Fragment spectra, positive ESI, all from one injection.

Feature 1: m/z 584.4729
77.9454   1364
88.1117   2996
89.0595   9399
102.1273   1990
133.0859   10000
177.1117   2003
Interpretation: Assigned ions: 177.1117 C8H17O4+, 133.0859 C6H13O3+, 89.0595 C4H9O2+. Composition C30H66NO9+; not identified further. Likely class: Organooxygen compounds. Confidence 0.97. Eluted at 20.6 min. Collision energy 30.

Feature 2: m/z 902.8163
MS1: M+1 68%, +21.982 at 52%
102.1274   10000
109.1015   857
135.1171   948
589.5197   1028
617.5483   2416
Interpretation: Main product ions: 617.5483 C40H73O4+, 589.5197 C38H69O4+, 135.1171 C10H15+, 102.1274 C6H16N+. Composition C57H108NO6+; not identified further. Confidence 0.91. Eluted at 20.7 min. Collision energy 30.

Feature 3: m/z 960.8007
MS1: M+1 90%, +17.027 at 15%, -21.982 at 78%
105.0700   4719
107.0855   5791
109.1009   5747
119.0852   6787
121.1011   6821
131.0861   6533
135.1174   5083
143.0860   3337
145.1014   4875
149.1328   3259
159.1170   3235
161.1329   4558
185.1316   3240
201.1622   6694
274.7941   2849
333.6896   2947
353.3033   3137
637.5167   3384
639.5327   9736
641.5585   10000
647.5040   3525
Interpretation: Fragment formulas: 639.5327 C42H71O4+, 121.1011 C9H13+, 119.0852 C9H11+. Composition C62H106NO6+; not identified further. Likely class: Glycerolipids. Confidence 1.00. Eluted at 20.7 min. Collision energy 30.

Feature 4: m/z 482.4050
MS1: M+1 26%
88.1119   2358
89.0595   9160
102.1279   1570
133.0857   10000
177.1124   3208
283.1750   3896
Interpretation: Composition C25H56NO7+; not identified further. Likely class: Organooxygen compounds. Confidence 0.98. Eluted at 20.7 min. Collision energy 30.

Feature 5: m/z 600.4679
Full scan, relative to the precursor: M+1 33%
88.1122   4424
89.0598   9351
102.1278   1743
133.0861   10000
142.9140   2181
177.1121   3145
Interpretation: Composition C30H66NO10+; not identified further. Likely class: Organooxygen compounds. Confidence 0.90. Eluted at 20.7 min. Collision energy 30.

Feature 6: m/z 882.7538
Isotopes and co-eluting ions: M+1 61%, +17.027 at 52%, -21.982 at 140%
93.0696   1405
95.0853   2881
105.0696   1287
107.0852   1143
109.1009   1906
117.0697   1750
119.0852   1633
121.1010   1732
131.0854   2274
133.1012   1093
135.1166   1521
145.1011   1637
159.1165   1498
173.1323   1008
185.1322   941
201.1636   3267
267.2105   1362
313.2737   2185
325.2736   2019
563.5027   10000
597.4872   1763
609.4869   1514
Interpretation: Ion formula probably C56H100NO6+. Eluted at 20.7 min. Collision energy 30.

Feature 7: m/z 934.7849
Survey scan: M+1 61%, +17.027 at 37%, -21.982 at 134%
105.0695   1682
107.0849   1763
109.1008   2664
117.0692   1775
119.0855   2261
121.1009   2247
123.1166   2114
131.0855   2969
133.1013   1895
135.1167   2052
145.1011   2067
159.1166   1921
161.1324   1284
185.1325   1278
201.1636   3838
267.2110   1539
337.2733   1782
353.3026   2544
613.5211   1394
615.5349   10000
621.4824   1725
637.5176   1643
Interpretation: Peaks explained: 615.5349 C40H71O4+, 201.1636 C15H21+, 131.0855 C10H11+, 109.1008 C8H13+. C60H104NO6+; most likely C60H100O6 as [M+NH4]+. No structure assigned. Likely class: Glycerolipids. Confidence 0.99. Eluted at 20.7 min. Collision energy 30.

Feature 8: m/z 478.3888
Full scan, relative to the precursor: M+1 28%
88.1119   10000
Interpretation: Composition C29H52NO4+; not identified further. Confidence 0.95. Eluted at 20.7 min. Collision energy 30.

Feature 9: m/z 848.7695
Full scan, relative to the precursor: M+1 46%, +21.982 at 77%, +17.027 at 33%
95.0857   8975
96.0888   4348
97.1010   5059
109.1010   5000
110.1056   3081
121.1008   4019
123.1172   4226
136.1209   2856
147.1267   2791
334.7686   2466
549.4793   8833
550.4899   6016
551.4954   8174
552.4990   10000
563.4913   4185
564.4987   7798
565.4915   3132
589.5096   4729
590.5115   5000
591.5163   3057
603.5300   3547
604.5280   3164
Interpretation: Composition C53H102NO6+; not identified further. Likely class: Glycerolipids. Confidence 0.98. Eluted at 20.7 min. Collision energy 30.

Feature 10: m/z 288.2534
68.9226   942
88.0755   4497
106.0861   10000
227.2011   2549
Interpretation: Lauryl diethanolamide, CCCCCCCCCCCC(=O)N(CCO)CCO or a close isomer (C16H33NO3, [M+H]+). Confidence 0.99. Eluted at 20.7 min. Collision energy 30.
Chance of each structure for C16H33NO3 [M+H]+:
- Lauryl diethanolamide, CCCCCCCCCCCC(=O)N(CCO)CCO: 16%
- something else: 84%

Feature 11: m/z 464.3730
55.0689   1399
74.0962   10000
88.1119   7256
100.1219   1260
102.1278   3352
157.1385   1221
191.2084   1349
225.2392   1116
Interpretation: Assigned ions: 102.1278 C6H16N+, 88.1119 C5H14N+, 74.0962 C4H12N+. Composition C28H50NO4+; not identified further. Confidence 0.98. Eluted at 20.7 min. Collision energy 30.

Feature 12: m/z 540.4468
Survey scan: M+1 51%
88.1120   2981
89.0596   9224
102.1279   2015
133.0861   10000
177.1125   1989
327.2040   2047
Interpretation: Composition C28H62NO8+; not identified further. Confidence 0.98. Eluted at 20.7 min. Collision energy 30.

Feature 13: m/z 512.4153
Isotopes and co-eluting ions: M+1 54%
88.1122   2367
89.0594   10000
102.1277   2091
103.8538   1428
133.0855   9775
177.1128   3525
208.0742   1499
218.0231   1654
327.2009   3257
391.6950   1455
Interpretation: Composition C26H58NO8+; not identified further. Likely class: Organooxygen compounds. Confidence 0.99. Eluted at 20.7 min. Collision energy 30.

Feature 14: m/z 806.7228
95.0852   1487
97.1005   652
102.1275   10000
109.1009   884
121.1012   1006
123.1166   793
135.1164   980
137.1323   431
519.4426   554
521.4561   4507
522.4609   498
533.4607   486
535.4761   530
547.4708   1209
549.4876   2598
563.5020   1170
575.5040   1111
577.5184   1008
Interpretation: Composition C50H96NO6+; not identified further. Likely class: Glycerolipids. Confidence 1.00. Eluted at 20.7 min. Collision energy 30.

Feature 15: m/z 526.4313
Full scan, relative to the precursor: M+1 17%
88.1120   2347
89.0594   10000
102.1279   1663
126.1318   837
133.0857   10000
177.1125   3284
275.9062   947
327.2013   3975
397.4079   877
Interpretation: Composition C27H60NO8+; not identified further. Likely class: Organooxygen compounds. Confidence 0.99. Eluted at 20.7 min. Collision energy 30.

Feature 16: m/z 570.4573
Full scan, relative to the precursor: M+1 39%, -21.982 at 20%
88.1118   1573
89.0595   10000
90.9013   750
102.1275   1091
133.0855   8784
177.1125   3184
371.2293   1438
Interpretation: Assigned ions: 177.1125 C8H17O4+, 133.0855 C6H13O3+, 89.0595 C4H9O2+. C29H64NO9+; most likely C29H60O9 as [M+NH4]+. No structure assigned. Likely class: Organooxygen compounds. Confidence 0.94. Eluted at 20.7 min. Collision energy 30.
Chance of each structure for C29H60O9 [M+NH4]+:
- CCCCCCCCCCCC(C)OCCOCCOCCOCCOCCOCCOCCOCCO: 26%
- CCCCCCCCCCCCCOCCOCCOCCOCCOCCOCCOCCOCCO: 14%
- CCCCCCCCCCC(CC)OCCOCCOCCOCCOCCOCCOCCOCCO (in silico): 4%
- CCCCCCC(CCCCCC)OCCOCCOCCOCCOCCOCCOCCOCCO (in silico): 3%
- something else: 53%

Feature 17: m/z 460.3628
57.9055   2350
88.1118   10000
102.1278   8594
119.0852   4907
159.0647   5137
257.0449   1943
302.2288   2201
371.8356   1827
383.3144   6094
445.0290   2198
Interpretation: Composition C25H50NO6+; not identified further. Confidence 0.96. Eluted at 20.7 min. Collision energy 30.

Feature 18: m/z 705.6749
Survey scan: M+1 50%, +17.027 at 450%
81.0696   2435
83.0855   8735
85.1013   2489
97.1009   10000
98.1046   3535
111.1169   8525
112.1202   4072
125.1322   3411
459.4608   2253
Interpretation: Ion formula probably C46H89O4+. Confidence 0.59. Eluted at 20.8 min. Collision energy 30.

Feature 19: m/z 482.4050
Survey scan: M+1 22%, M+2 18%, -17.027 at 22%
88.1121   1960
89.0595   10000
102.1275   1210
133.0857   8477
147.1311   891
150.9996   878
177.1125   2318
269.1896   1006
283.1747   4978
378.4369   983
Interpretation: C25H56NO7+; most likely C25H52O7 as [M+NH4]+. No structure assigned. Likely class: Organooxygen compounds. Confidence 0.93. Eluted at 20.8 min. Collision energy 30.
Chance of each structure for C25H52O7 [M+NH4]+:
- CCCCCCCCCCCCCOCCOCCOCCOCCOCCOCCO: 28%
- CCCCCCCCCCCC(C)OCCOCCOCCOCCOCCOCCO (in silico): 6%
- something else: 66%

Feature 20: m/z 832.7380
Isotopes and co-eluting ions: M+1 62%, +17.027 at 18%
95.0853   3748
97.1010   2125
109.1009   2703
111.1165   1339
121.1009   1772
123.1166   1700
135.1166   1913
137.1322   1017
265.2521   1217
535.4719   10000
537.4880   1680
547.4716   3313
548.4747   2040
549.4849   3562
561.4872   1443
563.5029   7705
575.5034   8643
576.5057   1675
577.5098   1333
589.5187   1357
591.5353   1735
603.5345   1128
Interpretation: Main product ions: 575.5034 C37H67O4+, 535.4719 C34H63O4+. Level 3: TG 49:3 | C52H94O6 | [M+NH4]+. Sum composition; the individual chains are not resolved. Eluted at 20.8 min. Collision energy 30.

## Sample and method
Species: Caenorhabditis elegans
MS platform: Thermo Orbitrap ID-X Tribrid
Run details: genotype: osm-8(dr170) ptr-23(dr180) double mutant; material: whole worms (day 1 adults); medium: NGM plates with OP50, 51 mM NaCl; method: positive mode lipidomics, C18; time: day 1 adult; sample source: C.Elegans tissue
Data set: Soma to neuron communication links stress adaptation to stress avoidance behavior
